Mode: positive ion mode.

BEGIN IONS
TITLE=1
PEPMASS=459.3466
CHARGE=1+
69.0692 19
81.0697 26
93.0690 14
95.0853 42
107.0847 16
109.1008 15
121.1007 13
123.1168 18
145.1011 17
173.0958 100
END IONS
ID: Ion C29H47O4+, likely [M+H]+ of C29H46O4; structure open. Retention 11.9 min.
Peaks:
- 69.0692: C5H9+
- 81.0697: C6H9+
- 93.0690: C7H9+
- 95.0853: C7H11+
- 107.0847: C8H11+
- 109.1008: C8H13+
- 121.1007: C9H13+
- 123.1168: C9H15+
- 145.1011: C11H13+
- 173.0958: C12H13O+

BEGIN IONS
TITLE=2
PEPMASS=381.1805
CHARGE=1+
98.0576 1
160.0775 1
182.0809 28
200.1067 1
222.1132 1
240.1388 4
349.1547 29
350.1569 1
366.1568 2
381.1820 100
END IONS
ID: Ion C22H25N2O4+, likely [M+H]+ of C22H24N2O4; structure open. Retention 11.9 min.
Peaks:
- 182.0809: C9H12NO3+
- 240.1388: C16H18NO+
- 349.1547: C21H21N2O3+ (CH4O lost)
- 381.1820: C22H25N2O4+ (precursor)

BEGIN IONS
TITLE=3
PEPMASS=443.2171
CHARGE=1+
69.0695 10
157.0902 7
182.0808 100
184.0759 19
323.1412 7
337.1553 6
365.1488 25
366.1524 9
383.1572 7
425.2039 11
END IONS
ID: Ion formula C24H31N2O6+; adduct and structure open. Retention 11.1 min.
Peaks:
- 69.0695: C5H9+
- 182.0808: C9H12NO3+
- 184.0759: C12H10NO+
- 337.1553: C20H21N2O3+
- 365.1488: C21H21N2O4+ (C3H10O2 lost)
- 425.2039: C24H29N2O5+ (H2O lost)

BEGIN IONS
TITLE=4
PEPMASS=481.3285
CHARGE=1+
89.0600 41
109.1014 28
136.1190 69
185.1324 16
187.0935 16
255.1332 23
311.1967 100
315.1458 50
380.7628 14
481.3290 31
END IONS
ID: Ion formula C29H46NaO4+; adduct and structure open. This ion alone may not settle the call. Retention 12.0 min.
Peaks:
- 109.1014: C8H13+
- 185.1324: C14H17+
- 187.0935: C7H16NaO4+
- 311.1967: C19H28NaO2+
- 481.3290: C29H46NaO4+ (precursor)

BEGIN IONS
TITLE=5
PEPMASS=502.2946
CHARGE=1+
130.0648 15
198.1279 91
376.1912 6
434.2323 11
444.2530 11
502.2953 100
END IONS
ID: Ion C32H40NO4+, likely [M+H]+ of C32H39NO4; structure open. Retention 11.7 min.
Peaks:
- 130.0648: C9H8N+
- 198.1279: C14H16N+
- 376.1912: C24H26NO3+
- 434.2323: C27H32NO4+ (C5H8 lost)
- 444.2530: C29H34NO3+ (C3H6O lost)
- 502.2953: C32H40NO4+ (precursor)
Candidates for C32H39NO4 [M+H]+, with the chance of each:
- C=CC(C)(C)c1cccc2[nH]c3c(c12)CC1CCC2(O)C4=CC(=O)C5OC4(CCC2(C)C31C)OC5(C)C, p=0.17
- beta-Aflatrem, C=CC(C)(C)c1ccc2[nH]c3c(c2c1)CC1CCC2(O)C4=CC(=O)C5OC4(CCC2(C)C31C)OC5(C)C, p=0.04
- not listed, p=0.79

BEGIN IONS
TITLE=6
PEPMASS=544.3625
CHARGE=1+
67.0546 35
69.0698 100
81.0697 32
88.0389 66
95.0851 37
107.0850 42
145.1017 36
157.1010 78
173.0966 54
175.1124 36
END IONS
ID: Ion formula C32H50NO6+; adduct and structure open. Retention 11.4 min.
Peaks:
- 67.0546: C5H7+
- 69.0698: C5H9+
- 81.0697: C6H9+
- 88.0389: C3H6NO2+
- 95.0851: C7H11+
- 107.0850: C8H11+
- 145.1017: C11H13+
- 157.1010: C12H13+
- 173.0966: C12H13O+

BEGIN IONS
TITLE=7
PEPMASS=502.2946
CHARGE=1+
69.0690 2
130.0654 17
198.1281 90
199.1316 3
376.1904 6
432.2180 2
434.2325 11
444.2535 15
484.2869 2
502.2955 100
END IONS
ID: Ion C32H40NO4+, likely [M+H]+ of C32H39NO4; structure open. Retention 11.8 min.
Peaks:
- 130.0654: C9H8N+
- 198.1281: C14H16N+
- 376.1904: C24H26NO3+
- 434.2325: C27H32NO4+ (C5H8 lost)
- 444.2535: C29H34NO3+ (C3H6O lost)
- 502.2955: C32H40NO4+ (precursor)
Candidates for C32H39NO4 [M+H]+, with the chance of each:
- C=CC(C)(C)c1cccc2[nH]c3c(c12)CC1CCC2(O)C4=CC(=O)C5OC4(CCC2(C)C31C)OC5(C)C, p=0.17
- beta-Aflatrem, C=CC(C)(C)c1ccc2[nH]c3c(c2c1)CC1CCC2(O)C4=CC(=O)C5OC4(CCC2(C)C31C)OC5(C)C, p=0.04
- not listed, p=0.79

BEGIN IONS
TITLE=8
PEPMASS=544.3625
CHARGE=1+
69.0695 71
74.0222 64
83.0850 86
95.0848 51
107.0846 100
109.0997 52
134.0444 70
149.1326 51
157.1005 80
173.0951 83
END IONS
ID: Ion formula C32H50NO6+; adduct and structure open. Retention 11.4 min.
Peaks:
- 69.0695: C5H9+
- 83.0850: C6H11+
- 95.0848: C7H11+
- 107.0846: C8H11+
- 134.0444: C4H8NO4+
- 149.1326: C11H17+
- 157.1005: C12H13+
- 173.0951: C12H13O+

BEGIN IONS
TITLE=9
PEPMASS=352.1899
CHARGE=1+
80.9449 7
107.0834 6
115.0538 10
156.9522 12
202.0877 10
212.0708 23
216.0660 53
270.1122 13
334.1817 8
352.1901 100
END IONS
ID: Ion formula C22H26NO3+; adduct and structure open. Retention 11.7 min.
Peaks:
- 115.0538: C9H7+
- 212.0708: C13H10NO2+
- 216.0660: C12H10NO3+
- 270.1122: C16H16NO3+ (C6H10 lost)
- 352.1901: C22H26NO3+ (precursor)

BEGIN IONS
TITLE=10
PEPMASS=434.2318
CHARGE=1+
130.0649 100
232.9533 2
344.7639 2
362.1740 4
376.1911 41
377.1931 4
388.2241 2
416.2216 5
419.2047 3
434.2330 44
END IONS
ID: Ion C27H32NO4+, likely [M+H]+ of C27H31NO4; structure open. Retention 11.8 min.
Peaks:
- 130.0649: C9H8N+
- 362.1740: C23H24NO3+ (C4H8O lost)
- 376.1911: C24H26NO3+ (C3H6O lost)
- 416.2216: C27H30NO3+ (H2O lost)
- 434.2330: C27H32NO4+ (precursor)
Candidates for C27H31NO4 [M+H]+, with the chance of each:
- CC1(C)OC23CCC4(C)C(O)(CCC5Cc6c([nH]c7ccccc67)C54C)C2=CC(=O)C1O3, p=0.24
- CC1(C)OC23CCC4(C)C(=C2CC(=O)C1O3)C(O)CC1Cc2c([nH]c3ccccc23)C14C, p=0.09
- CC1(C)OC23CCC4(C)C(CCC5(O)Cc6c([nH]c7ccccc67)C54C)C2=CC(=O)C1O3 (in silico), p=0.07
- not listed, p=0.60

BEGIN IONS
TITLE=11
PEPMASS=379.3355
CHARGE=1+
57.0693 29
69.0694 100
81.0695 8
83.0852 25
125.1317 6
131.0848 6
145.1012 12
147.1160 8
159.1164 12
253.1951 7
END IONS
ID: Ion formula C28H43+; adduct and structure open. Retention 12.0 min.
Peaks:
- 57.0693: C4H9+
- 69.0694: C5H9+
- 81.0695: C6H9+
- 83.0852: C6H11+
- 125.1317: C9H17+
- 131.0848: C10H11+
- 145.1012: C11H13+
- 147.1160: C11H15+
- 159.1164: C12H15+
- 253.1951: C19H25+
Candidates, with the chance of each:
- Ergosterol, CC(C)C(C)C=CC(C)C1CCC2C3=CC=C4CC(O)CCC4(C)C3CCC21C as [M+H-H2O]+, p=0.26
- CC(C)C(C)C=CC(C)C1CCC2C3C(O)C=C4CC(O)CCC4(C)C3CCC12C as [M+H-2H2O]+, p=0.08
- CC1=C(C=CC2=CCCC3(C)C2CCC3C(C)C=CC(C)C(C)C)CC(O)CC1 as [M+H-H2O]+, p=0.04
- ergosta-7,22-diene-3beta,6beta-diol, CC(C)C(C)C=CC(C)C1CCC2C3=CC(O)C4CC(O)CCC4(C)C3CCC21C as [M+H-2H2O]+, p=0.03
- not listed, p=0.59

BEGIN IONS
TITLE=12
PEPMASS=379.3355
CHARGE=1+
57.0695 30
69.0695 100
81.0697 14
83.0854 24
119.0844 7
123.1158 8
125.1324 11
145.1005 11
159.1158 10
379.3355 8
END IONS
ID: Ion formula C28H43+; adduct and structure open. Retention 12.0 min.
Peaks:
- 57.0695: C4H9+
- 69.0695: C5H9+
- 81.0697: C6H9+
- 83.0854: C6H11+
- 119.0844: C9H11+
- 123.1158: C9H15+
- 125.1324: C9H17+
- 145.1005: C11H13+
- 159.1158: C12H15+
- 379.3355: C28H43+ (precursor)
Candidates, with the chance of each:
- Ergosterol, CC(C)C(C)C=CC(C)C1CCC2C3=CC=C4CC(O)CCC4(C)C3CCC21C as [M+H-H2O]+, p=0.26
- CC(C)C(C)C=CC(C)C1CCC2C3C(O)C=C4CC(O)CCC4(C)C3CCC12C as [M+H-2H2O]+, p=0.08
- CC1=C(C=CC2=CCCC3(C)C2CCC3C(C)C=CC(C)C(C)C)CC(O)CC1 as [M+H-H2O]+, p=0.04
- ergosta-7,22-diene-3beta,6beta-diol, CC(C)C(C)C=CC(C)C1CCC2C3=CC(O)C4CC(O)CCC4(C)C3CCC21C as [M+H-2H2O]+, p=0.03
- not listed, p=0.59

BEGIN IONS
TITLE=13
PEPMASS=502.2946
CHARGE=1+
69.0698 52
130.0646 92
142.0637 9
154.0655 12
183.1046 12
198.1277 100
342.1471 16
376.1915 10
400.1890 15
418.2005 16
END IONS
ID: C32H39NO4, [M+H]+: C=CC(C)(C)c1cccc2[nH]c3c(c12)CC1CCC2(O)C4=CC(=O)C5OC4(CCC2(C)C31C)OC5(C)C or an isomer (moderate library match). Retention 11.8 min.
Peaks:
- 69.0698: C5H9+
- 130.0646: C9H8N+
- 154.0655: C11H8N+
- 183.1046: C13H13N+•
- 198.1277: C14H16N+
- 376.1915: C24H26NO3+
- 418.2005: C26H28NO4+ (C6H12 lost)

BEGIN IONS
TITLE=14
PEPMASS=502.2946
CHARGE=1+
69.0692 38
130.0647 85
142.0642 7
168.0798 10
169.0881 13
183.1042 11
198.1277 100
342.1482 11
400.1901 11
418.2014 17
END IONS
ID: [M+H]+ of C32H39NO4; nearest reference C=CC(C)(C)c1cccc2[nH]c3c(c12)CC1CCC2(O)C4=CC(=O)C5OC4(CCC2(C)C31C)OC5(C)C, or a close isomer. Retention 11.7 min.
Peaks:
- 69.0692: C5H9+
- 130.0647: C9H8N+
- 168.0798: C12H10N+
- 169.0881: C12H11N+•
- 183.1042: C13H13N+•
- 198.1277: C14H16N+
- 418.2014: C26H28NO4+ (C6H12 lost)

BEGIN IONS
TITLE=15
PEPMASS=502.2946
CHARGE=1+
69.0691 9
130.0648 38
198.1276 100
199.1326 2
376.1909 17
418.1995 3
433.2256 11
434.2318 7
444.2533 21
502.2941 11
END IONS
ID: Ion C32H40NO4+, likely [M+H]+ of C32H39NO4; structure open. Retention 11.7 min.
Peaks:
- 69.0691: C5H9+
- 130.0648: C9H8N+
- 198.1276: C14H16N+
- 376.1909: C24H26NO3+
- 433.2256: C27H31NO4+•
- 434.2318: C27H32NO4+ (C5H8 lost)
- 444.2533: C29H34NO3+ (C3H6O lost)
- 502.2941: C32H40NO4+ (precursor)
Candidates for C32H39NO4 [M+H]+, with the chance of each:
- C=CC(C)(C)c1cccc2[nH]c3c(c12)CC1CCC2(O)C4=CC(=O)C5OC4(CCC2(C)C31C)OC5(C)C, p=0.17
- beta-Aflatrem, C=CC(C)(C)c1ccc2[nH]c3c(c2c1)CC1CCC2(O)C4=CC(=O)C5OC4(CCC2(C)C31C)OC5(C)C, p=0.04
- not listed, p=0.79

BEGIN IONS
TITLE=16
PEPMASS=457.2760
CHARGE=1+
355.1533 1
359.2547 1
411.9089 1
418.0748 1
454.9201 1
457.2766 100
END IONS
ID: No annotation. Retention 11.2 min.

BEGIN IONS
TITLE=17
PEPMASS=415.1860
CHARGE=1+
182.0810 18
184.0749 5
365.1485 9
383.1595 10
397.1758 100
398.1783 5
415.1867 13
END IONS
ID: Ion C22H27N2O6+, likely [M+H]+ of C22H26N2O6; structure open. Retention 11.9 min.
Peaks:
- 182.0810: C9H12NO3+
- 184.0749: C12H10NO+
- 365.1485: C21H21N2O4+ (CH6O2 lost)
- 383.1595: C21H23N2O5+ (CH4O lost)
- 397.1758: C22H25N2O5+ (H2O lost)
- 415.1867: C22H27N2O6+ (precursor)

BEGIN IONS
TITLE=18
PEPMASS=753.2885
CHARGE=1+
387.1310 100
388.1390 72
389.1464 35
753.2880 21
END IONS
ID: Precursor ion composition C24H54N2O22P+; no structure assigned. Retention 11.9 min.
Peaks:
- 387.1310: C16H24N2O7P+
- 388.1390: C20H22NO7+
- 389.1464: C16H26N2O7P+
- 753.2880: C24H54N2O22P+ (precursor)

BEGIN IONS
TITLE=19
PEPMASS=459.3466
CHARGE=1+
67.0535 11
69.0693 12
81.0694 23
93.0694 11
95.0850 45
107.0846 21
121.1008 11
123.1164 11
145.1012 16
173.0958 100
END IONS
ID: Ion C29H47O4+, likely [M+H]+ of C29H46O4; structure open. Retention 11.9 min.
Peaks:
- 67.0535: C5H7+
- 69.0693: C5H9+
- 81.0694: C6H9+
- 93.0694: C7H9+
- 95.0850: C7H11+
- 107.0846: C8H11+
- 121.1008: C9H13+
- 123.1164: C9H15+
- 145.1012: C11H13+
- 173.0958: C12H13O+

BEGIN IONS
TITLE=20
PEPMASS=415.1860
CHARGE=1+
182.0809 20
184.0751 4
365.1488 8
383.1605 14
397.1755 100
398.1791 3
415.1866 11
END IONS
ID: Ion C22H27N2O6+, likely [M+H]+ of C22H26N2O6; structure open. Retention 11.9 min.
Peaks:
- 182.0809: C9H12NO3+
- 365.1488: C21H21N2O4+ (CH6O2 lost)
- 383.1605: C21H23N2O5+ (CH4O lost)
- 397.1755: C22H25N2O5+ (H2O lost)
- 415.1866: C22H27N2O6+ (precursor)

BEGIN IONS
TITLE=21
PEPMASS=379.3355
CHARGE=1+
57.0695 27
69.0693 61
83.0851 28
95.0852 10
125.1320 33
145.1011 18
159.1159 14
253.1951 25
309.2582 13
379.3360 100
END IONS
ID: Ion formula C28H43+; adduct and structure open. Retention 12.0 min.
Peaks:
- 57.0695: C4H9+
- 69.0693: C5H9+
- 83.0851: C6H11+
- 95.0852: C7H11+
- 125.1320: C9H17+
- 145.1011: C11H13+
- 159.1159: C12H15+
- 253.1951: C19H25+
- 309.2582: C23H33+ (C5H10 lost)
- 379.3360: C28H43+ (precursor)
Candidates, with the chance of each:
- Ergosterol, CC(C)C(C)C=CC(C)C1CCC2C3=CC=C4CC(O)CCC4(C)C3CCC21C as [M+H-H2O]+, p=0.26
- CC(C)C(C)C=CC(C)C1CCC2C3C(O)C=C4CC(O)CCC4(C)C3CCC12C as [M+H-2H2O]+, p=0.08
- CC1=C(C=CC2=CCCC3(C)C2CCC3C(C)C=CC(C)C(C)C)CC(O)CC1 as [M+H-H2O]+, p=0.04
- ergosta-7,22-diene-3beta,6beta-diol, CC(C)C(C)C=CC(C)C1CCC2C3=CC(O)C4CC(O)CCC4(C)C3CCC21C as [M+H-2H2O]+, p=0.03
- not listed, p=0.59

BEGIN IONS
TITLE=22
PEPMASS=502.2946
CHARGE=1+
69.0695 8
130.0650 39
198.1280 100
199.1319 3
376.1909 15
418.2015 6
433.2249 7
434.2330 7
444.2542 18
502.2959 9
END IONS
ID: Ion C32H40NO4+, likely [M+H]+ of C32H39NO4; structure open. Retention 11.7 min.
Peaks:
- 69.0695: C5H9+
- 130.0650: C9H8N+
- 198.1280: C14H16N+
- 376.1909: C24H26NO3+
- 418.2015: C26H28NO4+ (C6H12 lost)
- 434.2330: C27H32NO4+ (C5H8 lost)
- 444.2542: C29H34NO3+ (C3H6O lost)
- 502.2959: C32H40NO4+ (precursor)
Candidates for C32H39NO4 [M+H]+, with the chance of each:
- C=CC(C)(C)c1cccc2[nH]c3c(c12)CC1CCC2(O)C4=CC(=O)C5OC4(CCC2(C)C31C)OC5(C)C, p=0.17
- beta-Aflatrem, C=CC(C)(C)c1ccc2[nH]c3c(c2c1)CC1CCC2(O)C4=CC(=O)C5OC4(CCC2(C)C31C)OC5(C)C, p=0.04
- not listed, p=0.79

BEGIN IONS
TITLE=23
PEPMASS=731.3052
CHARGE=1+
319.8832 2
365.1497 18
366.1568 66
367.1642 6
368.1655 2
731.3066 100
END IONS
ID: Not annotated. Retention 11.8 min.

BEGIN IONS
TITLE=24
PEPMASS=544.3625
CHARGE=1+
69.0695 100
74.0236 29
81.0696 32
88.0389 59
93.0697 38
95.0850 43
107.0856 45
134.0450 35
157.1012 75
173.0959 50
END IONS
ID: Ion formula C32H50NO6+; adduct and structure open. Retention 11.3 min.
Peaks:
- 69.0695: C5H9+
- 74.0236: C2H4NO2+
- 81.0696: C6H9+
- 88.0389: C3H6NO2+
- 93.0697: C7H9+
- 95.0850: C7H11+
- 107.0856: C8H11+
- 134.0450: C4H8NO4+
- 157.1012: C12H13+
- 173.0959: C12H13O+

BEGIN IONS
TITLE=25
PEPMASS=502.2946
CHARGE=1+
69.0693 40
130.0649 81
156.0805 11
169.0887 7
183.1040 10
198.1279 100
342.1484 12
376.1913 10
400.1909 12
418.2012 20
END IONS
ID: C32H39NO4, [M+H]+: C=CC(C)(C)c1cccc2[nH]c3c(c12)CC1CCC2(O)C4=CC(=O)C5OC4(CCC2(C)C31C)OC5(C)C or an isomer (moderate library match). Retention 11.7 min.
Peaks:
- 69.0693: C5H9+
- 130.0649: C9H8N+
- 156.0805: C11H10N+
- 183.1040: C13H13N+•
- 198.1279: C14H16N+
- 376.1913: C24H26NO3+
- 418.2012: C26H28NO4+ (C6H12 lost)

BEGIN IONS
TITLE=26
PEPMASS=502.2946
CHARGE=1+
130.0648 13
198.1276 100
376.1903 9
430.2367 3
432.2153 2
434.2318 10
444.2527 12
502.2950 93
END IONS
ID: Ion C32H40NO4+, likely [M+H]+ of C32H39NO4; structure open. Likely class: Naphthopyrans. Retention 11.8 min.
Peaks:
- 130.0648: C9H8N+
- 198.1276: C14H16N+
- 376.1903: C24H26NO3+
- 434.2318: C27H32NO4+ (C5H8 lost)
- 444.2527: C29H34NO3+ (C3H6O lost)
- 502.2950: C32H40NO4+ (precursor)
Candidates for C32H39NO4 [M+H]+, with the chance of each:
- C=CC(C)(C)c1cccc2[nH]c3c(c12)CC1CCC2(O)C4=CC(=O)C5OC4(CCC2(C)C31C)OC5(C)C, p=0.17
- beta-Aflatrem, C=CC(C)(C)c1ccc2[nH]c3c(c2c1)CC1CCC2(O)C4=CC(=O)C5OC4(CCC2(C)C31C)OC5(C)C, p=0.04
- not listed, p=0.79

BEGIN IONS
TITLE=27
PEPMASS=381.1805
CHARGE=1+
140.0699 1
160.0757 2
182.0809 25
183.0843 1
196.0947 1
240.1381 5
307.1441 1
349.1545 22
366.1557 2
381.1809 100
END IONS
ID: Ion C22H25N2O4+, likely [M+H]+ of C22H24N2O4; structure open. Retention 11.9 min.
Peaks:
- 140.0699: C7H10NO2+
- 160.0757: C10H10NO+
- 182.0809: C9H12NO3+
- 240.1381: C16H18NO+
- 307.1441: C19H19N2O2+ (C3H6O2 lost)
- 349.1545: C21H21N2O3+ (CH4O lost)
- 381.1809: C22H25N2O4+ (precursor)

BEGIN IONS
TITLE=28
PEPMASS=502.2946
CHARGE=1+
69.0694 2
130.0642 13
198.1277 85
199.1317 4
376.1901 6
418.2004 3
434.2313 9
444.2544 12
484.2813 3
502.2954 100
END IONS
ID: Ion C32H40NO4+, likely [M+H]+ of C32H39NO4; structure open. Retention 11.7 min.
Peaks:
- 130.0642: C9H8N+
- 198.1277: C14H16N+
- 376.1901: C24H26NO3+
- 434.2313: C27H32NO4+ (C5H8 lost)
- 502.2954: C32H40NO4+ (precursor)
Candidates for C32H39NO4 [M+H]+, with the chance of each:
- C=CC(C)(C)c1cccc2[nH]c3c(c12)CC1CCC2(O)C4=CC(=O)C5OC4(CCC2(C)C31C)OC5(C)C, p=0.17
- beta-Aflatrem, C=CC(C)(C)c1ccc2[nH]c3c(c2c1)CC1CCC2(O)C4=CC(=O)C5OC4(CCC2(C)C31C)OC5(C)C, p=0.04
- not listed, p=0.79

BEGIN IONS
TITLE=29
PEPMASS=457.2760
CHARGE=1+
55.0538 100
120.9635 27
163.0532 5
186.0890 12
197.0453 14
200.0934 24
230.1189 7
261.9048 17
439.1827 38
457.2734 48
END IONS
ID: Unassigned. Retention 11.2 min.

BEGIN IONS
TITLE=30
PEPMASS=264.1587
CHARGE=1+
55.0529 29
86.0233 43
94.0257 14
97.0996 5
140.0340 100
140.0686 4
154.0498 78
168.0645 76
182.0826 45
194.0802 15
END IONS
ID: Ion C15H22NO3+, likely [M+H]+ of C15H21NO3; structure open. Retention 11.5 min.
Peaks:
- 86.0233: C3H4NO2+
- 140.0340: C6H6NO3+
- 154.0498: C7H8NO3+
- 168.0645: C8H10NO3+ (C7H12 lost)
- 194.0802: C10H12NO3+ (C5H10 lost)
Candidates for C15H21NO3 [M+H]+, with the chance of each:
- Pyridoxatin, C=CC1CC(C)CC(C)C1c1c(O)ccn(O)c1=O, p=0.38
- CC1CCC2C(C1)c1c(ccn(O)c1=O)OC2(C)C, p=0.11
- C=C(C)C1CCC(C)CC1c1c(O)ccn(O)c1=O, p=0.07
- CC1CC(C)C2c3c(ccn(O)c3=O)OC(C)C2C1 (in silico), p=0.05
- not listed, p=0.39

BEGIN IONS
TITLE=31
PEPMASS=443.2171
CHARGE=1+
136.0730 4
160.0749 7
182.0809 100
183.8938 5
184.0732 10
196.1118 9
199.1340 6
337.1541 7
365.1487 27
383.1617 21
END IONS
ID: Ion formula C24H31N2O6+; adduct and structure open. Retention 11.2 min.
Peaks:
- 160.0749: C10H10NO+
- 182.0809: C9H12NO3+
- 196.1118: C14H14N+
- 337.1541: C20H21N2O3+
- 365.1487: C21H21N2O4+ (C3H10O2 lost)

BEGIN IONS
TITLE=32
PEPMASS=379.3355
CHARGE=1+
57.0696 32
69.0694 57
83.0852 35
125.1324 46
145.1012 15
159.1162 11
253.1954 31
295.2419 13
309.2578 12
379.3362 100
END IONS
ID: Ion formula C28H43+; adduct and structure open. Likely class: Steroids and steroid derivatives. Retention 12.0 min.
Peaks:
- 57.0696: C4H9+
- 69.0694: C5H9+
- 83.0852: C6H11+
- 125.1324: C9H17+
- 145.1012: C11H13+
- 159.1162: C12H15+
- 253.1954: C19H25+
- 295.2419: C22H31+ (C6H12 lost)
- 309.2578: C23H33+ (C5H10 lost)
- 379.3362: C28H43+ (precursor)
Candidates, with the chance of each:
- Ergosterol, CC(C)C(C)C=CC(C)C1CCC2C3=CC=C4CC(O)CCC4(C)C3CCC21C as [M+H-H2O]+, p=0.26
- CC(C)C(C)C=CC(C)C1CCC2C3C(O)C=C4CC(O)CCC4(C)C3CCC12C as [M+H-2H2O]+, p=0.08
- CC1=C(C=CC2=CCCC3(C)C2CCC3C(C)C=CC(C)C(C)C)CC(O)CC1 as [M+H-H2O]+, p=0.04
- ergosta-7,22-diene-3beta,6beta-diol, CC(C)C(C)C=CC(C)C1CCC2C3=CC(O)C4CC(O)CCC4(C)C3CCC21C as [M+H-2H2O]+, p=0.03
- not listed, p=0.59

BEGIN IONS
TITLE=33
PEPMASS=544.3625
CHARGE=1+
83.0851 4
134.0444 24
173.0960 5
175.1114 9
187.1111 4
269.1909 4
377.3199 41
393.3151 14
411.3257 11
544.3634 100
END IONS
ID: Ion formula probably C32H50NO6+. Retention 11.3 min.
Peaks:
- 83.0851: C6H11+
- 134.0444: C4H8NO4+
- 173.0960: C12H13O+
- 175.1114: C12H15O+
- 187.1111: C13H15O+
- 377.3199: C28H41+
- 393.3151: C28H41O+
- 411.3257: C28H43O2+
- 544.3634: C32H50NO6+ (precursor)

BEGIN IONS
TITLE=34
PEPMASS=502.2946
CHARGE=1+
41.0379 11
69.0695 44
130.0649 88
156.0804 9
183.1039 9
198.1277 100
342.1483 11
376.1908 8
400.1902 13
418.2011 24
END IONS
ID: [M+H]+ of C32H39NO4; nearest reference C=CC(C)(C)c1cccc2[nH]c3c(c12)CC1CCC2(O)C4=CC(=O)C5OC4(CCC2(C)C31C)OC5(C)C, or a close isomer. Retention 11.7 min.
Peaks:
- 41.0379: C3H5+
- 69.0695: C5H9+
- 130.0649: C9H8N+
- 156.0804: C11H10N+
- 198.1277: C14H16N+
- 376.1908: C24H26NO3+
- 418.2011: C26H28NO4+ (C6H12 lost)

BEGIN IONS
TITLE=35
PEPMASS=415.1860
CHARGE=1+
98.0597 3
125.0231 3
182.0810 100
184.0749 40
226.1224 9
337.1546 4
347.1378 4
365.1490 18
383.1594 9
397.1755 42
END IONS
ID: Formula only (level 4): C22H26N2O6, [M+H]+. Retention 11.9 min.
Peaks:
- 182.0810: C9H12NO3+
- 184.0749: C12H10NO+
- 226.1224: C15H16NO+
- 337.1546: C20H21N2O3+ (C2H6O3 lost)
- 347.1378: C21H19N2O3+ (CH8O3 lost)
- 365.1490: C21H21N2O4+ (CH6O2 lost)
- 383.1594: C21H23N2O5+ (CH4O lost)
- 397.1755: C22H25N2O5+ (H2O lost)

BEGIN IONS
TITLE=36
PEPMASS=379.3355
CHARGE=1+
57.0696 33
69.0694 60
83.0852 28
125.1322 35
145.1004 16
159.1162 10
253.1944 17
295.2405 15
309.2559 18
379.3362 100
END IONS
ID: Ion formula C28H43+; adduct and structure open. Retention 12.0 min.
Peaks:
- 57.0696: C4H9+
- 69.0694: C5H9+
- 83.0852: C6H11+
- 125.1322: C9H17+
- 145.1004: C11H13+
- 159.1162: C12H15+
- 253.1944: C19H25+
- 295.2405: C22H31+ (C6H12 lost)
- 309.2559: C23H33+ (C5H10 lost)
- 379.3362: C28H43+ (precursor)
Candidates, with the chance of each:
- Ergosterol, CC(C)C(C)C=CC(C)C1CCC2C3=CC=C4CC(O)CCC4(C)C3CCC21C as [M+H-H2O]+, p=0.26
- CC(C)C(C)C=CC(C)C1CCC2C3C(O)C=C4CC(O)CCC4(C)C3CCC12C as [M+H-2H2O]+, p=0.08
- CC1=C(C=CC2=CCCC3(C)C2CCC3C(C)C=CC(C)C(C)C)CC(O)CC1 as [M+H-H2O]+, p=0.04
- ergosta-7,22-diene-3beta,6beta-diol, CC(C)C(C)C=CC(C)C1CCC2C3=CC(O)C4CC(O)CCC4(C)C3CCC21C as [M+H-2H2O]+, p=0.03
- not listed, p=0.59

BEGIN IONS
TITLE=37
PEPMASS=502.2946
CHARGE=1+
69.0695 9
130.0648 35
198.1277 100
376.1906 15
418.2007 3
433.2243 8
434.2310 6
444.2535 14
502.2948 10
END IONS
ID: Ion C32H40NO4+, likely [M+H]+ of C32H39NO4; structure open. Likely class: Naphthopyrans. Retention 11.7 min.
Peaks:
- 69.0695: C5H9+
- 130.0648: C9H8N+
- 198.1277: C14H16N+
- 376.1906: C24H26NO3+
- 434.2310: C27H32NO4+ (C5H8 lost)
- 444.2535: C29H34NO3+ (C3H6O lost)
- 502.2948: C32H40NO4+ (precursor)
Candidates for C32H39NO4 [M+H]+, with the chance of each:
- C=CC(C)(C)c1cccc2[nH]c3c(c12)CC1CCC2(O)C4=CC(=O)C5OC4(CCC2(C)C31C)OC5(C)C, p=0.17
- beta-Aflatrem, C=CC(C)(C)c1ccc2[nH]c3c(c2c1)CC1CCC2(O)C4=CC(=O)C5OC4(CCC2(C)C31C)OC5(C)C, p=0.04
- not listed, p=0.79

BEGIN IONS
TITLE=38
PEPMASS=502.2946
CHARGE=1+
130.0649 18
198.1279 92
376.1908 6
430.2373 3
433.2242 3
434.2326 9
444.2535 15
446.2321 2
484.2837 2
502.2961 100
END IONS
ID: Ion C32H40NO4+, likely [M+H]+ of C32H39NO4; structure open. Likely class: Naphthopyrans. Retention 11.7 min.
Peaks:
- 130.0649: C9H8N+
- 198.1279: C14H16N+
- 376.1908: C24H26NO3+
- 434.2326: C27H32NO4+ (C5H8 lost)
- 444.2535: C29H34NO3+ (C3H6O lost)
- 502.2961: C32H40NO4+ (precursor)
Candidates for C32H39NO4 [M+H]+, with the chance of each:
- C=CC(C)(C)c1cccc2[nH]c3c(c12)CC1CCC2(O)C4=CC(=O)C5OC4(CCC2(C)C31C)OC5(C)C, p=0.17
- beta-Aflatrem, C=CC(C)(C)c1ccc2[nH]c3c(c2c1)CC1CCC2(O)C4=CC(=O)C5OC4(CCC2(C)C31C)OC5(C)C, p=0.04
- not listed, p=0.79

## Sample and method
Source: Aspergillus section Flavi
MS platform: Agilent Quadrupole Time-of-Flight LC/MS
Extract: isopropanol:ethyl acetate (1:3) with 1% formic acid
Medium: Czapek yeast agar (CYA)
Time: 7 days
Material: agar culture plugs
Dataset: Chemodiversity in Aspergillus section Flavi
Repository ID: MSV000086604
